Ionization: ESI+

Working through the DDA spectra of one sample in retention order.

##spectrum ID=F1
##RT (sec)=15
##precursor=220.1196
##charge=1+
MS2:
119.0358:82 [C5H3N4+];
121.0512:40 [C5H5N4+ loss of C5H9NO];
136.0617:97 [C5H6N5+ loss of C5H8O];
148.0620:999 [C6H6N5+ loss of C4H8O];
149.0645:67;
160.0626:101 [C7H6N5+ loss of C3H8O];
162.0767:41 [C7H8N5+ loss of C3H6O];
202.1084:67 [C10H12N5+ loss of H2O];
220.1195:299
$$$$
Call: Ion formula C10H14N5O+; adduct and structure open. Likely class: Imidazopyrimidines. (p = 1.00)

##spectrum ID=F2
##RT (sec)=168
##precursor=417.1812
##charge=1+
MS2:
107.0496:798 [C7H7O+];
108.0531:88;
130.0649:361 [C9H8N+];
146.0599:124 [C9H8NO+];
188.0712:999 [C11H10NO2+];
189.0733:146;
200.0708:46 [C12H10NO2+];
234.0916:165 [C16H12NO+];
236.1070:48 [C16H14NO+];
294.1119:527 [C18H16NO3+];
295.1147:101
$$$$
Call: Likely formula C25H24N2O4 ([M+H]+, ion C25H25N2O4+). (p = 0.99)

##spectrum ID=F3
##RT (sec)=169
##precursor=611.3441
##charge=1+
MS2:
301.1556:122 [C17H21N2O3+];
329.1510:42 [C18H21N2O4+];
343.1653:171 [C19H23N2O4+];
344.1734:425 [C19H24N2O4+•];
345.1761:100;
359.1611:85 [C19H23N2O5+];
360.1660:45;
466.2324:182;
467.2391:120;
468.2500:999 [C26H34N3O5+];
469.2524:325;
470.2557:70;
591.3157:42;
593.3325:589 [C33H45N4O6+ loss of H2O];
594.3348:280;
595.3400:59;
611.3427:76 [C33H47N4O7+ precursor]
$$$$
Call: Likely formula C33H46N4O7 ([M+H]+, ion C33H47N4O7+). Likely class: Tetrapyrroles and derivatives. (p = 0.99).
Structure candidates for C33H46N4O7 [M+H]+, most likely first: CCC1C(C=C2NC(Cc3[nH]c(CC4NC(=O)C(C(C)O)=C4C)c(C)c3CCC(=O)O)=C(CCC(=O)O)C2C)NC(=O)C1C (6%) | CC=C1C(O)NC(Cc2[nH]c(C=c3[nH]c(=C(O)C4NC(=O)C(C)C4CC)c(C)c3CCC(=O)O)c(CCC(=O)O)c2C)C1C (6%) | not listed (88%)

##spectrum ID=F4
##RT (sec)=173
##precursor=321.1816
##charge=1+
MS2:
83.0858:147 [C6H11+];
108.0812:788 [C7H10N+];
109.0852:60;
126.0915:312 [C7H12NO+];
134.0960:46 [C9H12N+];
136.0759:677 [C8H10NO+];
137.0777:67;
148.0761:46 [C9H10NO+];
150.0915:999 [C9H12NO+];
151.0949:80;
168.1018:667 [C9H14NO2+];
169.1066:49;
178.0860:341 [C10H12NO2+];
196.0966:207 [C10H14NO3+];
233.1652:80 [C14H21N2O+ loss of C3H4O3];
275.1749:50 [C16H23N2O2+ loss of CH2O2];
291.1038:40
$$$$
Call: Likely formula C17H24N2O4 ([M+H]+, ion C17H25N2O4+). (p = 0.90)

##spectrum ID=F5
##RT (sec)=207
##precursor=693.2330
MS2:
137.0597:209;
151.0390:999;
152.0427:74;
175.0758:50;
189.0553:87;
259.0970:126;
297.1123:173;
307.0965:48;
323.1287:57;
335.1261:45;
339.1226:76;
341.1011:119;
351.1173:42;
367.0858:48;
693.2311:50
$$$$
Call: Not annotated.

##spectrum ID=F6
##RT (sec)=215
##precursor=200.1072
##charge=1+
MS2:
106.0657:159 [C7H8N+ loss of C6H6O];
107.0729:140 [C7H9N+•];
108.0447:172 [C6H6NO+ loss of C7H8];
109.0526:999 [C6H7NO+•];
110.0562:65;
185.0849:65;
200.1077:276 [C13H14NO+ precursor]
$$$$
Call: Likely formula C13H13NO ([M+H]+, ion C13H14NO+). Likely class: Benzene and substituted derivatives. (p = 0.98)

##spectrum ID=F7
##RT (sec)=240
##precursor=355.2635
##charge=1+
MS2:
105.0700:60 [C8H9+];
107.0864:61 [C8H11+];
109.1006:71 [C8H13+];
119.0854:76 [C9H11+];
121.1000:55;
133.1017:142 [C10H13+];
135.1176:65 [C10H15+];
145.1010:860 [C11H13+];
146.1054:89;
147.1178:117 [C11H15+];
149.1329:355 [C11H17+];
159.1164:156 [C12H15+];
161.1319:115 [C12H17+];
171.1180:61 [C13H15+];
173.1320:56 [C13H17+];
185.1322:95 [C14H17+];
187.1479:60 [C14H19+];
199.1476:237 [C15H19+];
201.1635:164 [C15H21+];
213.1649:151 [C16H21+];
215.1808:86;
227.1429:64 [C16H19O+];
227.1789:130 [C17H23+];
245.1543:62 [C16H21O2+];
309.2579:999 [C23H33+ loss of CH2O2];
310.2615:207;
337.2527:71 [C24H33O+ loss of H2O];
355.2636:207 [C24H35O2+ precursor]
$$$$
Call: Ion formula C24H35O2+; adduct and structure open. Likely class: Steroids and steroid derivatives. Possibly formed in the source. (p = 1.00)

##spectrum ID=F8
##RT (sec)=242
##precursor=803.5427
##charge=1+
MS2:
409.1775:108;
413.2677:999;
414.2738:251;
431.2762:51 [C24H40NaO5+];
644.0389:41
$$$$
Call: Ion formula C48H76NaO8+; adduct and structure open. Likely class: Steroids and steroid derivatives. (p = 0.98)

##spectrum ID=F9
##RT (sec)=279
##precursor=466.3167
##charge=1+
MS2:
98.0603:147;
126.0550:982 [C6H8NO2+];
127.0585:57;
144.0658:297 [C6H10NO3+];
172.0603:409 [C7H10NO4+];
189.0880:43;
190.0713:999 [C7H12NO5+];
191.0761:88
$$$$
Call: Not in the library, but it fragments like FA 19:2 amide of glutamic acid offset by +42.0106 = +C2H2O. So [M+H]+ of C26H43NO6. The scaffold is a hypothesis.

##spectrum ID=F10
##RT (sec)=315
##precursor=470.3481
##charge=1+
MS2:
98.0594:131 [C5H8NO+];
98.9829:104;
107.0857:53 [C8H11+];
126.0554:919 [C6H8NO2+];
127.0591:51;
144.0657:147 [C6H10NO3+];
145.0698:58;
152.0642:54;
155.0116:76;
172.0604:335 [C7H10NO4+];
175.1496:48;
190.0707:999 [C7H12NO5+];
191.0740:116;
192.0665:100 [C10H10NO3+]
$$$$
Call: Ion formula C26H48NO6+; adduct and structure open. (p = 0.98)

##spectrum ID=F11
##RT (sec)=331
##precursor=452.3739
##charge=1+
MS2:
86.0975:53;
118.0498:112 [C4H8NO3+];
128.1071:651 [C7H14NO+];
129.1107:54;
146.1174:130 [C7H16NO2+];
174.1127:999 [C8H16NO3+];
175.1163:92
$$$$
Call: Level 4: C27H50NO4+.

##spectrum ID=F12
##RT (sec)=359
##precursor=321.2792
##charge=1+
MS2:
67.0553:255 [C5H7+];
69.0701:154 [C5H9+];
79.0545:372 [C6H7+];
81.0340:238 [C5H5O+];
81.0700:807 [C6H9+];
83.0861:98 [C6H11+];
87.0446:310 [C4H7O2+];
91.0546:372 [C7H7+];
93.0700:528 [C7H9+];
95.0499:143 [C6H7O+];
95.0858:999 [C7H11+];
97.0648:88 [C6H9O+];
105.0702:351 [C8H9+];
107.0858:382 [C8H11+];
109.1012:447 [C8H13+];
113.0595:212 [C6H9O2+];
119.0856:282 [C9H11+];
121.1009:272 [C9H13+];
123.1165:105 [C9H15+];
131.0857:255 [C10H11+];
133.1013:334 [C10H13+];
135.1165:226 [C10H15+];
145.1000:152;
147.1159:149;
149.1325:103 [C11H17+];
159.1158:100;
161.1314:116;
321.2779:409 [C21H37O2+ precursor]
$$$$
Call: Ion formula C21H37O2+; adduct and structure open. (p = 1.00).
Structure candidates for C21H38O3 [M+H-H2O]+, most likely first: 1,2-dihydroxyhenicosa-12,15-dien-4-one, CCCCCC=CCC=CCCCCCCCC(=O)CC(O)CO (10%) | not listed (90%)

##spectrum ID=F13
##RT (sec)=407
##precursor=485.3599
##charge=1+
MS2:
184.8864:14;
283.2631:15 [C18H35O2+];
485.3600:999 [C29H50NaO4+ precursor]
$$$$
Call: Likely formula C29H50O4 ([M+Na]+, ion C29H50NaO4+). Likely class: Prenol lipids. Another ion of the same compound would help confirm this. (p = 0.91)

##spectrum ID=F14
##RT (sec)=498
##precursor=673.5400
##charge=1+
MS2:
145.1005:52 [C11H13+];
149.1315:53;
199.1478:42 [C15H19+];
215.1803:53 [C16H23+];
227.1435:80 [C16H19O+];
245.1538:182 [C16H21O2+];
309.2584:432 [C23H33+];
310.2615:96;
319.2411:43;
337.2526:310 [C24H33O+];
338.2575:97;
355.2635:999 [C24H35O2+];
356.2662:235;
357.2762:112;
373.2737:63 [C24H37O3+]
$$$$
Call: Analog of *OC1CCC2(C)C(C1)CC(O)C1C2CC(O)C2(C)C(C(C)CCC(=O)O)CCC12 with * = one 12:1 acyl chain; mass difference +84.0939, +C6H12. Likely C42H72O6, observed as [M+H]+. Likely change: C6H12 more (longer chain). The scaffold is a hypothesis.
